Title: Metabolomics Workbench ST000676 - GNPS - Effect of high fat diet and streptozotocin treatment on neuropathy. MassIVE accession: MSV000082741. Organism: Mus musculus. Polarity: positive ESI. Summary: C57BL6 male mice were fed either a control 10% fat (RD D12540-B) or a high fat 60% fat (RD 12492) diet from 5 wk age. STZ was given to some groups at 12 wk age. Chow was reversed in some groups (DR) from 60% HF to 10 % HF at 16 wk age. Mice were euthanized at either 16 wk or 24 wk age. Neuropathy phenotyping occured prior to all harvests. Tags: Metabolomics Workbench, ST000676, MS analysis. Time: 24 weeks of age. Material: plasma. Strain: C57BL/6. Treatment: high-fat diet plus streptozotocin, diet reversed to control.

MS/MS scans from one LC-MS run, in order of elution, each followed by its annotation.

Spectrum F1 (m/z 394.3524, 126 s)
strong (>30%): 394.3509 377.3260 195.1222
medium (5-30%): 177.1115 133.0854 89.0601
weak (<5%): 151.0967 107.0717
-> C21H48NO5+; most likely C21H44O5 as [M+NH4]+. No structure assigned. Class: Organooxygen compounds. Estimated probability 0.95.
Possible structures for C21H44O5 [M+NH4]+ (probability): 2-[2-[2-(2-tridecoxyethoxy)ethoxy]ethoxy]ethanol, CCCCCCCCCCCCCOCCOCCOCCOCCO (0.26); 2-[2-[2-[2-(11-methyldodecoxy)ethoxy]ethoxy]ethoxy]ethanol, CC(C)CCCCCCCCCCOCCOCCOCCOCCO (0.03); none of these (0.71)
Annotated peaks: 394.3509 C21H48NO5+ precursor; 377.3260 C21H45O5+; 195.1222 C8H19O5+

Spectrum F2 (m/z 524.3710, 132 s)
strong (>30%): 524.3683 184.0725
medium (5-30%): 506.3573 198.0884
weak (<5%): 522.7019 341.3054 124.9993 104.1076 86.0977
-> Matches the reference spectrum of LPC 18:0: C26H54NO7P, ion [M+H]+. Branching and the place of the chain on the backbone are not determined.
Annotated peaks: 524.3683 C26H55NO7P+ precursor; 506.3573 C26H53NO6P+; 184.0725 C5H15NO4P+; 104.1076 C5H14NO+

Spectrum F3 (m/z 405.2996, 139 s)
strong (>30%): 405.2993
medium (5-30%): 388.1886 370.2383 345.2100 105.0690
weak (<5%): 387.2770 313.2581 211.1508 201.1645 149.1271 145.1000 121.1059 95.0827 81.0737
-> No annotation.

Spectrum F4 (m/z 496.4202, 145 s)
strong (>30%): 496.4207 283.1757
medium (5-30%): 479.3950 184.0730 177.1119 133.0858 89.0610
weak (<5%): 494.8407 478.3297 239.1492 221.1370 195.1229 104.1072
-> C26H58NO7+; most likely C26H54O7 as [M+NH4]+. No structure assigned. Class: Organooxygen compounds. Estimated probability 0.99.
Possible structures for C26H54O7 [M+NH4]+ (probability): 3,6,9,12,15,18-Hexaoxadotriacontan-1-ol, CCCCCCCCCCCCCCOCCOCCOCCOCCOCCOCCO (0.30); CCCCCCCCCCCCC(C)OCCOCCOCCOCCOCCOCCO (in silico) (0.07); none of these (0.63)
Annotated peaks: 496.4207 C26H58NO7+ precursor; 479.3950 C26H55O7+; 283.1757 C12H27O7+

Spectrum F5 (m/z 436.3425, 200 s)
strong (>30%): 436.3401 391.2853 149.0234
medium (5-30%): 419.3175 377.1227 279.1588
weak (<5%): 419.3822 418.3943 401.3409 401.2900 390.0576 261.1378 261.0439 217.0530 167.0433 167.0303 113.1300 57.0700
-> C26H46NO4+; most likely C26H42O4 as [M+NH4]+. No structure assigned. Class: Benzene and substituted derivatives. Estimated probability 0.93.
Annotated peaks: 436.3401 C26H46NO4+ precursor; 419.3175 C26H43O4+; 391.2853 C24H39O4+; 279.1588 C16H23O4+; 149.0234 C8H5O3+

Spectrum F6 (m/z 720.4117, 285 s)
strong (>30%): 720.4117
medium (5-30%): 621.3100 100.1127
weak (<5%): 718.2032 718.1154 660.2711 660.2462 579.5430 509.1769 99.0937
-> Unknown.

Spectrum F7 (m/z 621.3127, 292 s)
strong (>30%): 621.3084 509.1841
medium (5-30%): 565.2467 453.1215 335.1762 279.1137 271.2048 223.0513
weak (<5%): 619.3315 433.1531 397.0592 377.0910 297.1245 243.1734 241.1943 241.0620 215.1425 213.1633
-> C33H51O7P2+; most likely C33H50O7P2 as [M+H]+. No structure assigned. Class: Benzene and substituted derivatives. Estimated probability 0.94.
Possible structures for C33H50O7P2 [M+H]+ (probability): CC(C)(C)c1ccc(OP2OCC3(CO2)COP(=O)(Oc2ccc(C(C)(C)C)cc2C(C)(C)C)OC3)c(C(C)(C)C)c1 (0.30); CC(C)(C)c1ccc(OP2(=O)OCC3(CO2)COP(=O)(c2ccc(C(C)(C)C)cc2C(C)(C)C)OC3)c(C(C)(C)C)c1 (in silico) (0.04); none of these (0.66)
Annotated peaks: 621.3084 C33H51O7P2+ precursor; 565.2467 C29H43O7P2+; 509.1841 C25H35O7P2+; 453.1215 C21H27O7P2+; 433.1531 C19H31O7P2+; 397.0592 C17H19O7P2+; 271.2048 C19H27O+; 223.0513 C11H12O3P+; 215.1425 C15H19O+

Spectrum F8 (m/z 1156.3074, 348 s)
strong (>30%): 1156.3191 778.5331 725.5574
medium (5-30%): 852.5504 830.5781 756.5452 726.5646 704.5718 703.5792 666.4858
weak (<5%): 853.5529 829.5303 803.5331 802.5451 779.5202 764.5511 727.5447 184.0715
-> No confident match or formula.
